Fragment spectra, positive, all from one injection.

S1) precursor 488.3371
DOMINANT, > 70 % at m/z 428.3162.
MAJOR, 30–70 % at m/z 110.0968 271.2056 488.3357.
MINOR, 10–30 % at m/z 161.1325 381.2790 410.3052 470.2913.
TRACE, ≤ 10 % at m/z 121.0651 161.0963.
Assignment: Likely formula C29H45NO5 ([M+H]+, ion C29H46NO5+). Class: Steroids and steroid derivatives. Observed at 8.0 min.
Annotated peaks: 110.0968 = C7H12N+; 121.0651 = C8H9O+; 161.0963 = C11H13O+; 161.1325 = C12H17+; 271.2056 = C19H27O+; 381.2790 = C26H37O2+; 410.3052 = C27H40NO2+; 428.3162 = C27H42NO3+; 488.3357 = C29H46NO5+ (precursor)

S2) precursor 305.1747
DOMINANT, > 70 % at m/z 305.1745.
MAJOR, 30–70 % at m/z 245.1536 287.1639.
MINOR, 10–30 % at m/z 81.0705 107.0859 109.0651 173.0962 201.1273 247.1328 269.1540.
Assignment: Composition C18H25O4+; not identified further. Observed at 7.4 min.
Annotated peaks: 81.0705 = C6H9+; 107.0859 = C8H11+; 109.0651 = C7H9O+; 173.0962 = C12H13O+; 201.1273 = C14H17O+; 245.1536 = C16H21O2+; 247.1328 = C15H19O3+; 269.1540 = C18H21O2+; 287.1639 = C18H23O3+; 305.1745 = C18H25O4+ (precursor)

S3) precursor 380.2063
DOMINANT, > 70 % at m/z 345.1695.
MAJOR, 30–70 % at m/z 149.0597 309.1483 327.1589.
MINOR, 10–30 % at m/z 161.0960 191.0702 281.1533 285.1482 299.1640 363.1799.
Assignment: Likely formula C20H26O6 ([M+NH4]+, ion C20H30NO6+). Observed at 7.6 min.
Annotated peaks: 149.0597 = C9H9O2+; 161.0960 = C11H13O+; 191.0702 = C11H11O3+; 281.1533 = C19H21O2+; 285.1482 = C18H21O3+; 299.1640 = C19H23O3+; 309.1483 = C20H21O3+; 327.1589 = C20H23O4+; 345.1695 = C20H25O5+; 363.1799 = C20H27O6+

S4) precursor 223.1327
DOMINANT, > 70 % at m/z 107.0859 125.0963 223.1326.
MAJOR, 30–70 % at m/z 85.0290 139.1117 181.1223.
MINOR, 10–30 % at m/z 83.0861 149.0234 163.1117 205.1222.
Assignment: Composition C13H19O3+; not identified further. Observed at 7.9 min.
Annotated peaks: 83.0861 = C6H11+; 85.0290 = C4H5O2+; 107.0859 = C8H11+; 125.0963 = C8H13O+; 139.1117 = C9H15O+; 163.1117 = C11H15O+; 181.1223 = C11H17O2+; 205.1222 = C13H17O2+; 223.1326 = C13H19O3+ (precursor)

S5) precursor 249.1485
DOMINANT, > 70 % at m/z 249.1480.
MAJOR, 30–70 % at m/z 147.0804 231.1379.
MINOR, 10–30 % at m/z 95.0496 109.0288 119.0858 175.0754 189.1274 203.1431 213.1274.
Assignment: Likely formula C15H20O3 ([M+H]+, ion C15H21O3+). Observed at 7.5 min.
Annotated peaks: 95.0496 = C6H7O+; 109.0288 = C6H5O2+; 119.0858 = C9H11+; 147.0804 = C10H11O+; 175.0754 = C11H11O2+; 189.1274 = C13H17O+; 203.1431 = C14H19O+; 213.1274 = C15H17O+; 231.1379 = C15H19O2+; 249.1480 = C15H21O3+ (precursor)

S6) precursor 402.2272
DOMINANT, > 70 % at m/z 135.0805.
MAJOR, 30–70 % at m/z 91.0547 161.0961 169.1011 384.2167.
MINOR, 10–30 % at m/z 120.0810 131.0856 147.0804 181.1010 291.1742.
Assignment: Composition C23H32NO5+; not identified further. Observed at 7.6 min.
Annotated peaks: 91.0547 = C7H7+; 120.0810 = C8H10N+; 131.0856 = C10H11+; 135.0805 = C9H11O+; 147.0804 = C10H11O+; 161.0961 = C11H13O+; 169.1011 = C13H13+; 181.1010 = C14H13+; 291.1742 = C21H23O+; 384.2167 = C23H30NO4+

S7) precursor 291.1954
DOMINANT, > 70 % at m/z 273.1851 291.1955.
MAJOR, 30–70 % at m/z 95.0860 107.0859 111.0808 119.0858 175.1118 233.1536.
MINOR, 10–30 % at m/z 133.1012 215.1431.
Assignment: Likely formula C18H26O3 ([M+H]+, ion C18H27O3+). Observed at 7.4 min.
Annotated peaks: 95.0860 = C7H11+; 107.0859 = C8H11+; 111.0808 = C7H11O+; 119.0858 = C9H11+; 133.1012 = C10H13+; 175.1118 = C12H15O+; 215.1431 = C15H19O+; 233.1536 = C15H21O2+; 273.1851 = C18H25O2+; 291.1955 = C18H27O3+ (precursor)

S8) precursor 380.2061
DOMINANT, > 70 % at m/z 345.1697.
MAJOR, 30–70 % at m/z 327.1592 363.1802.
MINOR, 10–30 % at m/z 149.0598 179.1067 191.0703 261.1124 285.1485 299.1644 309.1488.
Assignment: Likely formula C20H26O6 ([M+NH4]+, ion C20H30NO6+). Observed at 7.4 min.
Annotated peaks: 149.0598 = C9H9O2+; 179.1067 = C11H15O2+; 191.0703 = C11H11O3+; 261.1124 = C15H17O4+; 285.1485 = C18H21O3+; 299.1644 = C19H23O3+; 309.1488 = C20H21O3+; 327.1592 = C20H23O4+; 345.1697 = C20H25O5+; 363.1802 = C20H27O6+

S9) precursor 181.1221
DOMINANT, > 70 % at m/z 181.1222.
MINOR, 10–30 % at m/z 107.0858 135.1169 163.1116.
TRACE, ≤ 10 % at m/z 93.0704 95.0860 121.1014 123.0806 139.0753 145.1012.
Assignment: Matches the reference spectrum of Dihydroactinidiolide. Formula C11H16O2, ion [M+H]+, structure O=C1C=C2C(C)(C)CCCC2(C)O1. Compound class: Organoheterocyclic compounds / Benzofurans. Observed at 7.7 min.
Annotated peaks: 93.0704 = C7H9+; 95.0860 = C7H11+; 107.0858 = C8H11+; 121.1014 = C9H13+; 123.0806 = C8H11O+; 135.1169 = C10H15+; 139.0753 = C8H11O2+; 145.1012 = C11H13+; 163.1116 = C11H15O+; 181.1222 = C11H17O2+ (precursor)

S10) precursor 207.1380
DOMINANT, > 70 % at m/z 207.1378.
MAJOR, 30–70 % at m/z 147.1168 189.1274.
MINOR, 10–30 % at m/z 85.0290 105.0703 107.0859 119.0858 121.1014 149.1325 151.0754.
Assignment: Likely formula C13H18O2 ([M+H]+, ion C13H19O2+). Observed at 7.3 min.
Candidates for C13H18O2 [M+H]+, with the chance of each: CC1=CCC2(O1)C(C)=CC(=O)CC2(C)C 3%; 4-Oxo-b-ionone, CC(=O)C=CC1=C(C)C(=O)CCC1(C)C 3%; 3,5,5-trimethyl-4-[(E)-3-oxobut-1-enyl]cyclohex-2-en-1-one, CC(=O)C=CC1C(C)=CC(=O)CC1(C)C 3%; C=C1C=CCC(C)(C)C1(O)C=CC(C)=O 3%; not listed 88%
Annotated peaks: 85.0290 = C4H5O2+; 105.0703 = C8H9+; 107.0859 = C8H11+; 119.0858 = C9H11+; 121.1014 = C9H13+; 147.1168 = C11H15+; 149.1325 = C11H17+; 151.0754 = C9H11O2+; 189.1274 = C13H17O+; 207.1378 = C13H19O2+ (precursor)

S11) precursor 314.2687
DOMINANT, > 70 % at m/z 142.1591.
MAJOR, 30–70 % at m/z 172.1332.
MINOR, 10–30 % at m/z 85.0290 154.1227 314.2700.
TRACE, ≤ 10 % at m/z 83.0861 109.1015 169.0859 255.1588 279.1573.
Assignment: Composition C18H36NO3+; not identified further. Observed at 7.8 min.
Annotated peaks: 85.0290 = C4H5O2+; 109.1015 = C8H13+; 142.1591 = C9H20N+; 154.1227 = C9H16NO+; 169.0859 = C9H13O3+; 172.1332 = C9H18NO2+; 314.2700 = C18H36NO3+ (precursor)

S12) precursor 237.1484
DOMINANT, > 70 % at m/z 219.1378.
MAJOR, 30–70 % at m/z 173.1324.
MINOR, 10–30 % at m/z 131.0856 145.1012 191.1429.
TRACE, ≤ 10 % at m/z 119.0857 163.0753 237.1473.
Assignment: Likely formula C14H20O3 ([M+H]+, ion C14H21O3+). Observed at 7.8 min.
Annotated peaks: 119.0857 = C9H11+; 131.0856 = C10H11+; 145.1012 = C11H13+; 173.1324 = C13H17+; 191.1429 = C13H19O+; 219.1378 = C14H19O2+; 237.1473 = C14H21O3+ (precursor)

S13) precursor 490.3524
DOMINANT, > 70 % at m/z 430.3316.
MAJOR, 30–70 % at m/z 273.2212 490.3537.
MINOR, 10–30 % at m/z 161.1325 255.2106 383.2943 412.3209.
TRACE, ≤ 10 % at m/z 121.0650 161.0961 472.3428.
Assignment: Composition C29H48NO5+; not identified further. Class: Steroids and steroid derivatives. Observed at 7.5 min.
Annotated peaks: 121.0650 = C8H9O+; 161.0961 = C11H13O+; 161.1325 = C12H17+; 255.2106 = C19H27+; 273.2212 = C19H29O+; 383.2943 = C26H39O2+; 412.3209 = C27H42NO2+; 430.3316 = C27H44NO3+; 472.3428 = C29H46NO4+; 490.3537 = C29H48NO5+ (precursor)

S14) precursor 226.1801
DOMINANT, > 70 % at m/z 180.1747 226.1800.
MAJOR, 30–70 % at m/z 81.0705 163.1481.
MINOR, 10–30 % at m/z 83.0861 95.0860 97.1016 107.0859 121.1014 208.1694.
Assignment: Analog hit: Brassylic acid | O=C(O)CCCCCCCCCCCC(=O)O | [M+H-H2O]+ | delta -0.9840 | +HN -O. That gives C13H24NO2+. Likely change: O replaced by NH (such as acid to amide). The formula is firmer than the structure. Observed at 7.3 min.
Annotated peaks: 81.0705 = C6H9+; 83.0861 = C6H11+; 95.0860 = C7H11+; 97.1016 = C7H13+; 107.0859 = C8H11+; 121.1014 = C9H13+; 163.1481 = C12H19+; 180.1747 = C12H22N+; 208.1694 = C13H22NO+; 226.1800 = C13H24NO2+ (precursor)

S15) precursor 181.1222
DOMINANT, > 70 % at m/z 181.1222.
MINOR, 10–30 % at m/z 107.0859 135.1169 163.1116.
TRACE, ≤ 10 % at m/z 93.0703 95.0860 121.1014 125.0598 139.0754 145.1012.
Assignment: Dihydroactinidiolide, C11H16O2, [M+H]+, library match (level 2). SMILES CC1(C)CCCC2(C)OC(=O)C=C12. Compound class: Benzofurans. Observed at 7.9 min.
Annotated peaks: 93.0703 = C7H9+; 95.0860 = C7H11+; 107.0859 = C8H11+; 121.1014 = C9H13+; 125.0598 = C7H9O2+; 135.1169 = C10H15+; 139.0754 = C8H11O2+; 145.1012 = C11H13+; 163.1116 = C11H15O+; 181.1222 = C11H17O2+ (precursor)

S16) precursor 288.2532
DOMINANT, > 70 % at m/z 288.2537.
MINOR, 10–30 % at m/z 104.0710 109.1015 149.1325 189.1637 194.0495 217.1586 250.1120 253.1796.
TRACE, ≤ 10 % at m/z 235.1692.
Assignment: Composition C16H34NO3+; not identified further. Observed at 7.6 min.
Annotated peaks: 104.0710 = C4H10NO2+; 109.1015 = C8H13+; 149.1325 = C11H17+; 189.1637 = C14H21+; 288.2537 = C16H34NO3+ (precursor)

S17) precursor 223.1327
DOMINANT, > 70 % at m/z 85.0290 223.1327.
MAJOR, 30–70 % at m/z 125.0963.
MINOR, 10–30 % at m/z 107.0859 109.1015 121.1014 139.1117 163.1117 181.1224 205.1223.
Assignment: Composition C13H19O3+; not identified further. Observed at 8.0 min.
Annotated peaks: 85.0290 = C4H5O2+; 107.0859 = C8H11+; 109.1015 = C8H13+; 121.1014 = C9H13+; 125.0963 = C8H13O+; 139.1117 = C9H15O+; 163.1117 = C11H15O+; 181.1224 = C11H17O2+; 205.1223 = C13H17O2+; 223.1327 = C13H19O3+ (precursor)

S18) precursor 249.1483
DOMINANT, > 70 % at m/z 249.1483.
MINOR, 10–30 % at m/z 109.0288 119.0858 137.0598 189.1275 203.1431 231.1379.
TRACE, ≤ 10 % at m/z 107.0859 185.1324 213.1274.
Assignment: Likely formula C15H20O3 ([M+H]+, ion C15H21O3+). Observed at 7.4 min.
Annotated peaks: 107.0859 = C8H11+; 109.0288 = C6H5O2+; 119.0858 = C9H11+; 137.0598 = C8H9O2+; 185.1324 = C14H17+; 189.1275 = C13H17O+; 203.1431 = C14H19O+; 213.1274 = C15H17O+; 231.1379 = C15H19O2+; 249.1483 = C15H21O3+ (precursor)

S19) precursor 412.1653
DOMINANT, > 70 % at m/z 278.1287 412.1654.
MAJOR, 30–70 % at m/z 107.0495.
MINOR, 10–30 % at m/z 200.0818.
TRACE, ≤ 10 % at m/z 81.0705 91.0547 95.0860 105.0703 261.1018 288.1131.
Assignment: [M+H]+ of C25H21N3O3: Coelenteramide, O=C(Cc1ccc(O)cc1)Nc1ncc(-c2ccc(O)cc2)nc1Cc1ccccc1. Class: Benzene and substituted derivatives. Observed at 8.0 min.
Candidates for C25H21N3O3 [M+H]+, with the chance of each: Coelenteramide, O=C(Cc1ccc(O)cc1)Nc1ncc(-c2ccc(O)cc2)nc1Cc1ccccc1 96%; not listed 4%
Annotated peaks: 81.0705 = C6H9+; 91.0547 = C7H7+ benzyl/tropylium; 95.0860 = C7H11+; 105.0703 = C8H9+; 107.0495 = C7H7O+ hydroxybenzyl; 200.0818 = C11H10N3O+; 261.1018 = C17H13N2O+ (*c1ncc(-c2ccc(O)cc2)nc1Cc1ccccc1); 278.1287 = C17H16N3O+ (*Nc1ncc(-c2ccc(O)cc2)nc1Cc1ccccc1); 288.1131 = C18H14N3O+; 412.1654 = C25H22N3O3+ (precursor)

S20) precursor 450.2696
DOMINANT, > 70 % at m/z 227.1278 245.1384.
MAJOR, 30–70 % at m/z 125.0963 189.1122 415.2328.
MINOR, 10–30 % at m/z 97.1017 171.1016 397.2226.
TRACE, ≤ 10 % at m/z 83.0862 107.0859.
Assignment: Ion formula probably C21H40NO9+. Observed at 7.8 min.
Annotated peaks: 83.0862 = C6H11+; 97.1017 = C7H13+; 107.0859 = C8H11+; 125.0963 = C8H13O+; 171.1016 = C9H15O3+; 189.1122 = C9H17O4+; 227.1278 = C12H19O4+; 245.1384 = C12H21O5+; 397.2226 = C21H33O7+; 415.2328 = C21H35O8+

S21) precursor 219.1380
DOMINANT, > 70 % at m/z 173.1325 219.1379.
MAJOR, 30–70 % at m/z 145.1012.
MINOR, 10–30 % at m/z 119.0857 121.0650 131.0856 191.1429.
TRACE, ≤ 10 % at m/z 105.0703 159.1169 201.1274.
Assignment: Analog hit: parthenolide | C=C1C(=O)OC2C1CCC(C)=CCCC1(C)OC21 | [M+H-H2O]+ | delta -12.0000 | -C. That gives C14H19O2+. The scaffold is a hypothesis. Observed at 7.7 min.
Annotated peaks: 105.0703 = C8H9+; 119.0857 = C9H11+; 121.0650 = C8H9O+; 131.0856 = C10H11+; 145.1012 = C11H13+; 159.1169 = C12H15+; 173.1325 = C13H17+; 191.1429 = C13H19O+; 201.1274 = C14H17O+; 219.1379 = C14H19O2+ (precursor)

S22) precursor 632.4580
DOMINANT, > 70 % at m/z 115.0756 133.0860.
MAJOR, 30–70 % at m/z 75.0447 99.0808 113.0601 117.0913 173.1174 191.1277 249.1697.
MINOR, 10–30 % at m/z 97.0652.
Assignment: Composition C30H66NO12+; not identified further. Observed at 7.7 min.
Annotated peaks: 75.0447 = C3H7O2+; 97.0652 = C6H9O+; 99.0808 = C6H11O+; 113.0601 = C6H9O2+; 115.0756 = C6H11O2+; 117.0913 = C6H13O2+; 133.0860 = C6H13O3+; 173.1174 = C9H17O3+; 191.1277 = C9H19O4+; 249.1697 = C12H25O5+

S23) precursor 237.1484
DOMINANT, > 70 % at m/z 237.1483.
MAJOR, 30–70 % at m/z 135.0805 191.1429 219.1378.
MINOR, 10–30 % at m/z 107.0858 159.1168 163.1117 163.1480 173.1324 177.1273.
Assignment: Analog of Terrecyclic Acid (C=C1C(=O)CC2C3CCC(C(=O)O)C12CC3(C)C); mass difference -12.0000, -C. Likely C14H20O3, observed as [M+H]+. The formula is firmer than the structure. Observed at 7.4 min.
Annotated peaks: 107.0858 = C8H11+; 135.0805 = C9H11O+; 159.1168 = C12H15+; 163.1117 = C11H15O+; 163.1480 = C12H19+; 173.1324 = C13H17+; 177.1273 = C12H17O+; 191.1429 = C13H19O+; 219.1378 = C14H19O2+; 237.1483 = C14H21O3+ (precursor)

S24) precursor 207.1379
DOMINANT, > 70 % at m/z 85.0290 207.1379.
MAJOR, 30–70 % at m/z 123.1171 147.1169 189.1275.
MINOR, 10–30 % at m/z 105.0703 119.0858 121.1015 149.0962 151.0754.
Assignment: Composition C13H19O2+; not identified further. Observed at 7.4 min.
Annotated peaks: 85.0290 = C4H5O2+; 105.0703 = C8H9+; 119.0858 = C9H11+; 121.1015 = C9H13+; 123.1171 = C9H15+; 147.1169 = C11H15+; 149.0962 = C10H13O+; 151.0754 = C9H11O2+; 189.1275 = C13H17O+; 207.1379 = C13H19O2+ (precursor)

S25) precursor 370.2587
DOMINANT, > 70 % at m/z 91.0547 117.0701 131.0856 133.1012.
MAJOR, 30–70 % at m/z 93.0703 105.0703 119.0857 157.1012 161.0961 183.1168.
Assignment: Composition C20H36NO5+; not identified further. Observed at 7.6 min.
Annotated peaks: 91.0547 = C7H7+; 93.0703 = C7H9+; 105.0703 = C8H9+; 117.0701 = C9H9+; 119.0857 = C9H11+; 131.0856 = C10H11+; 133.1012 = C10H13+; 157.1012 = C12H13+; 161.0961 = C11H13O+; 183.1168 = C14H15+

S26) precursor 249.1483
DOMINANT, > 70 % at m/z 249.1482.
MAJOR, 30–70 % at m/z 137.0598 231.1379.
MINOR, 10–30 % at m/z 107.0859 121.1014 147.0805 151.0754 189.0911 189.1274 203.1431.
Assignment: Likely formula C15H20O3 ([M+H]+, ion C15H21O3+). Observed at 7.7 min.
Annotated peaks: 107.0859 = C8H11+; 121.1014 = C9H13+; 137.0598 = C8H9O2+; 147.0805 = C10H11O+; 151.0754 = C9H11O2+; 189.0911 = C12H13O2+; 189.1274 = C13H17O+; 203.1431 = C14H19O+; 231.1379 = C15H19O2+; 249.1482 = C15H21O3+ (precursor)

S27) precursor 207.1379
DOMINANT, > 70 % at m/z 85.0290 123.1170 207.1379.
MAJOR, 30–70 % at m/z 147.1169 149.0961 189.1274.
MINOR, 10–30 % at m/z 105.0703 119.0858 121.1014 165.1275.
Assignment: Composition C13H19O2+; not identified further. Observed at 7.5 min.
Annotated peaks: 85.0290 = C4H5O2+; 105.0703 = C8H9+; 119.0858 = C9H11+; 121.1014 = C9H13+; 123.1170 = C9H15+; 147.1169 = C11H15+; 149.0961 = C10H13O+; 165.1275 = C11H17O+; 189.1274 = C13H17O+; 207.1379 = C13H19O2+ (precursor)

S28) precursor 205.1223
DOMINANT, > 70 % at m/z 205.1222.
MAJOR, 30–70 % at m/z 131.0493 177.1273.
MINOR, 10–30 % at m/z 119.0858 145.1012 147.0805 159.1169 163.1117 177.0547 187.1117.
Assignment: Composition C13H17O2+; not identified further. Observed at 7.4 min.
Annotated peaks: 119.0858 = C9H11+; 131.0493 = C9H7O+; 145.1012 = C11H13+; 147.0805 = C10H11O+; 159.1169 = C12H15+; 163.1117 = C11H15O+; 177.1273 = C12H17O+; 187.1117 = C13H15O+; 205.1222 = C13H17O2+ (precursor)

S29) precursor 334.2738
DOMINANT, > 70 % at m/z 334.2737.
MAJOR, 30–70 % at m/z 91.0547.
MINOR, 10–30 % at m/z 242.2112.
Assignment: Likely formula C21H36NO2 ([M]+, ion C21H36NO2+). Class: Benzene and substituted derivatives. Observed at 7.6 min.
Candidates for C21H36NO2 [M]+, with the chance of each: C[N+](C)(CCCCCCCCCCCC(=O)O)Cc1ccccc1 (in silico) 19%; benzyl-(2-decoxy-2-oxoethyl)-dimethylazanium, CCCCCCCCCCOC(=O)C[N+](C)(C)Cc1ccccc1 5%; not listed 76%
Annotated peaks: 91.0547 = C7H7+; 242.2112 = C14H28NO2+; 334.2737 = C21H36NO2+ (precursor)

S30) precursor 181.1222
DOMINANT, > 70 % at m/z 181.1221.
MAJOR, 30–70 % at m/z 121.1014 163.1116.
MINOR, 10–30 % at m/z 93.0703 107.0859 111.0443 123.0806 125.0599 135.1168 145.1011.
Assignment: Formula C11H16O2, ion [M+H]+. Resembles Dihydroactinidiolide (CC1(C)CCCC2(C)OC(=O)C=C12) but not peak for peak; possibly an isomer. Class: Organoheterocyclic compounds / Benzofurans. Observed at 8.0 min.
Annotated peaks: 93.0703 = C7H9+; 107.0859 = C8H11+; 111.0443 = C6H7O2+; 121.1014 = C9H13+; 123.0806 = C8H11O+; 125.0599 = C7H9O2+; 135.1168 = C10H15+; 145.1011 = C11H13+; 163.1116 = C11H15O+; 181.1221 = C11H17O2+ (precursor)

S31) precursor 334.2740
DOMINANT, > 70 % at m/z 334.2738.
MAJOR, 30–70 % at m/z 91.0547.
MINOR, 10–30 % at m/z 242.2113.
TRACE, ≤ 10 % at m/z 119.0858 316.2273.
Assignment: Likely formula C21H36NO2 ([M]+, ion C21H36NO2+). Observed at 7.7 min.
Candidates for C21H36NO2 [M]+, with the chance of each: C[N+](C)(CCCCCCCCCCCC(=O)O)Cc1ccccc1 (in silico) 19%; benzyl-(2-decoxy-2-oxoethyl)-dimethylazanium, CCCCCCCCCCOC(=O)C[N+](C)(C)Cc1ccccc1 5%; not listed 76%
Annotated peaks: 91.0547 = C7H7+; 119.0858 = C9H11+; 242.2113 = C14H28NO2+; 334.2738 = C21H36NO2+ (precursor)

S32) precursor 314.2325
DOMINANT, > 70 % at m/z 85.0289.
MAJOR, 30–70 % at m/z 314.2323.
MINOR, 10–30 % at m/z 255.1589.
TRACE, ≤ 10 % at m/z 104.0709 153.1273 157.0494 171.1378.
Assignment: [M+H]+ of CAR 10:1, C17H31NO4 (rule-based lipid annotation). Observed at 7.3 min.
Annotated peaks: 85.0289 = C4H5O2+; 153.1273 = C10H17O+; 171.1378 = C10H19O2+; 255.1589 = C14H23O4+; 314.2323 = C17H32NO4+ (precursor)

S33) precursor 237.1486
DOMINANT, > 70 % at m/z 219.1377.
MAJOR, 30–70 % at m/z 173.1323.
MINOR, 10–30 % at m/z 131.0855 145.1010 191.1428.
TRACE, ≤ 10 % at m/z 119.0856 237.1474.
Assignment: Level 3: related to the [M+H]+ ion of Pterosin G, Cc1cc2c(c(C)c1CCO)C(=O)C(CO)C2, with +H2 (+2.0157 Da). So [M+H]+ of C14H20O3. The link is tentative. Observed at 7.7 min.
Annotated peaks: 119.0856 = C9H11+; 131.0855 = C10H11+; 145.1010 = C11H13+; 173.1323 = C13H17+; 191.1428 = C13H19O+; 219.1377 = C14H19O2+; 237.1474 = C14H21O3+ (precursor)

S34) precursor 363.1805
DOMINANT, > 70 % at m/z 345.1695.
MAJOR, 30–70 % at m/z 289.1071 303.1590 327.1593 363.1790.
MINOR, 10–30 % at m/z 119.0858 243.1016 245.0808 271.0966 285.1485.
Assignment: Likely formula C20H26O6 ([M+H]+, ion C20H27O6+). Observed at 8.0 min.
Annotated peaks: 119.0858 = C9H11+; 243.1016 = C15H15O3+; 245.0808 = C14H13O4+; 285.1485 = C18H21O3+; 289.1071 = C16H17O5+; 303.1590 = C18H23O4+; 327.1593 = C20H23O4+; 345.1695 = C20H25O5+; 363.1790 = C20H27O6+ (precursor)

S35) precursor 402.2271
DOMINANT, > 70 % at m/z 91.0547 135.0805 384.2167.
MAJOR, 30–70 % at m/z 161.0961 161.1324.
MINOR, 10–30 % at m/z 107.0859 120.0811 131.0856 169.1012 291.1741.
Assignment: Composition C23H32NO5+; not identified further. Observed at 7.9 min.
Annotated peaks: 91.0547 = C7H7+; 107.0859 = C8H11+; 120.0811 = C8H10N+; 131.0856 = C10H11+; 135.0805 = C9H11O+; 161.0961 = C11H13O+; 161.1324 = C12H17+; 169.1012 = C13H13+; 291.1741 = C21H23O+; 384.2167 = C23H30NO4+

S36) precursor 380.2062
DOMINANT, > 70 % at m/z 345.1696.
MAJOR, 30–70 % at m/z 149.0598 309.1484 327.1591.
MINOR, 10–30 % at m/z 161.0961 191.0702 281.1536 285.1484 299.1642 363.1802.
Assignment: Likely formula C20H26O6 ([M+NH4]+, ion C20H30NO6+). Observed at 7.8 min.
Annotated peaks: 149.0598 = C9H9O2+; 161.0961 = C11H13O+; 191.0702 = C11H11O3+; 281.1536 = C19H21O2+; 285.1484 = C18H21O3+; 299.1642 = C19H23O3+; 309.1484 = C20H21O3+; 327.1591 = C20H23O4+; 345.1696 = C20H25O5+; 363.1802 = C20H27O6+

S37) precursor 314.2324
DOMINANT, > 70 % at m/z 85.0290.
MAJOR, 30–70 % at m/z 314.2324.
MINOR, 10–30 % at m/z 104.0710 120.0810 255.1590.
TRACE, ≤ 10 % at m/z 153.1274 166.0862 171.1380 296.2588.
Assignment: [M+H]+ of CAR 10:1, C17H31NO4 (rule-based lipid annotation). Observed at 7.4 min.
Annotated peaks: 85.0290 = C4H5O2+; 104.0710 = C4H10NO2+; 120.0810 = C8H10N+; 153.1274 = C10H17O+; 171.1380 = C10H19O2+; 255.1590 = C14H23O4+; 314.2324 = C17H32NO4+ (precursor)

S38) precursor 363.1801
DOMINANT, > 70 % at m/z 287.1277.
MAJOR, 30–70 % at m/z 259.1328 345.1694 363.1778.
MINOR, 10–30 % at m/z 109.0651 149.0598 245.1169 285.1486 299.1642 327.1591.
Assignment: Likely formula C20H26O6 ([M+H]+, ion C20H27O6+). Observed at 7.5 min.
Annotated peaks: 109.0651 = C7H9O+; 149.0598 = C9H9O2+; 245.1169 = C15H17O3+; 259.1328 = C16H19O3+; 285.1486 = C18H21O3+; 287.1277 = C17H19O4+; 299.1642 = C19H23O3+; 327.1591 = C20H23O4+; 345.1694 = C20H25O5+; 363.1778 = C20H27O6+ (precursor)

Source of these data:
Organism listed for the study: Lingulodinium
Instrument: Q Exactive
Study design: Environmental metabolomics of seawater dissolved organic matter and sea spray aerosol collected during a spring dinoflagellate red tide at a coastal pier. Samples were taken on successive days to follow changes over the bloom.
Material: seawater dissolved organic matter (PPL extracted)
Method: positive mode
Setting: coastal pier, red tide bloom
Title: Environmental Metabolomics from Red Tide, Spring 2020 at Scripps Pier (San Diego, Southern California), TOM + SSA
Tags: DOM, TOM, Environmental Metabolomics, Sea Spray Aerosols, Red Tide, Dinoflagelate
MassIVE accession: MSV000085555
